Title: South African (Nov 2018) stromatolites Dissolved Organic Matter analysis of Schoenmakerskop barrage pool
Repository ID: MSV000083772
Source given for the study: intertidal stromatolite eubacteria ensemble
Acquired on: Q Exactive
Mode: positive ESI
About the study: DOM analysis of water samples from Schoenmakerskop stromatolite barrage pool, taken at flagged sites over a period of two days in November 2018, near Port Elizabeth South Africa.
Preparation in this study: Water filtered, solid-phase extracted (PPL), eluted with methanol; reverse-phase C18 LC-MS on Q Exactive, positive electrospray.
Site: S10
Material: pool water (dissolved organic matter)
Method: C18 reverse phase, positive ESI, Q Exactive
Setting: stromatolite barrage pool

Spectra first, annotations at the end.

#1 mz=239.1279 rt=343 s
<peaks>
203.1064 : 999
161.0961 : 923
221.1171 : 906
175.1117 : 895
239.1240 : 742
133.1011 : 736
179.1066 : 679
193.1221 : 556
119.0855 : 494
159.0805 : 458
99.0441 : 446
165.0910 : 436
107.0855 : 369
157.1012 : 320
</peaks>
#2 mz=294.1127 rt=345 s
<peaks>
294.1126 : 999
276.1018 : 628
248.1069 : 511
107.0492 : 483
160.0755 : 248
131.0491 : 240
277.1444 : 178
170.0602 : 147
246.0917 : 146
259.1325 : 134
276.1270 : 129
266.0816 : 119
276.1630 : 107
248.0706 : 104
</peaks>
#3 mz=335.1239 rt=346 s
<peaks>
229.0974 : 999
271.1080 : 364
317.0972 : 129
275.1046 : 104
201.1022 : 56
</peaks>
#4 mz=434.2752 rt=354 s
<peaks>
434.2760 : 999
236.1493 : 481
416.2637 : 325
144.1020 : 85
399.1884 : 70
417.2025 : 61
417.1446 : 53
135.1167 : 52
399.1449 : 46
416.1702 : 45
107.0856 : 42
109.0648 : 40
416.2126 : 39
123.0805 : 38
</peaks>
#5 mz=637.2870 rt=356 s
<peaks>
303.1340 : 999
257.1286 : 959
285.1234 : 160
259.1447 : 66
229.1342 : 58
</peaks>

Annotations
1 (239.1279): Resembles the [M+H-H2O]+ spectrum of artemisinin (CC1CCC2C(C)C(=O)OC3OC4(C)CCC1C32OO4, m/z 265.1434); the precursor differs by -C2H2. (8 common, 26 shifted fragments) That gives C13H19O4+. Treat the relationship as a lead only.
Peaks:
  m/z 99.0441 C5H7O2+
  m/z 107.0855 C8H11+
  m/z 119.0855 C9H11+
  m/z 133.1011 C10H13+
  m/z 157.1012 C12H13+
  m/z 159.0805 C11H11O+
  m/z 161.0961 C11H13O+
  m/z 165.0910 C10H13O2+
  m/z 175.1117 C12H15O+
  m/z 179.1066 C11H15O2+
  m/z 193.1221 C12H17O2+
  m/z 203.1064 C13H15O2+
  m/z 221.1171 C13H17O3+
2 (294.1127): Ion formula C18H16NO3+; adduct and structure open. (p = 1.00).
Peaks:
  m/z 107.0492 C7H7O+
  m/z 131.0491 C9H7O+
  m/z 160.0755 C10H10NO+
  m/z 170.0602 C11H8NO+
  m/z 246.0917 C17H12NO+
  m/z 248.0706 C16H10NO2+
  m/z 248.1069 C17H14NO+
  m/z 266.0816 C16H12NO3+
  m/z 276.1018 C18H14NO2+
  m/z 294.1126 C18H16NO3+ precursor
Structure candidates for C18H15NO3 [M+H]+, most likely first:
  O=C(Cc1ccc(O)cc1)C(=O)Cc1c[nH]c2ccccc12 (in silico) 16%
  none of these 84%
3 (335.1239): Ion formula probably C16H19N2O6+. (p = 0.61).
Peaks:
  m/z 201.1022 C12H13N2O+
  m/z 229.0974 C13H13N2O2+
  m/z 271.1080 C15H15N2O3+
4 (434.2752): Best formula C21H39NO8 as [M+H]+; not identified further.
Peaks:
  m/z 107.0856 C8H11+
  m/z 109.0648 C7H9O+
  m/z 123.0805 C8H11O+
  m/z 135.1167 C10H15+
  m/z 144.1020 C7H14NO2+
  m/z 236.1493 C10H22NO5+
  m/z 416.2637 C21H38NO7+
  m/z 434.2760 C21H40NO8+ precursor
5 (637.2870): Best formula C36H39F3N2O5 as [M+H]+; not identified further.
Peaks:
  m/z 257.1286 C15H17N2O2+
  m/z 285.1234 C16H17N2O3+
  m/z 303.1340 C16H19N2O4+
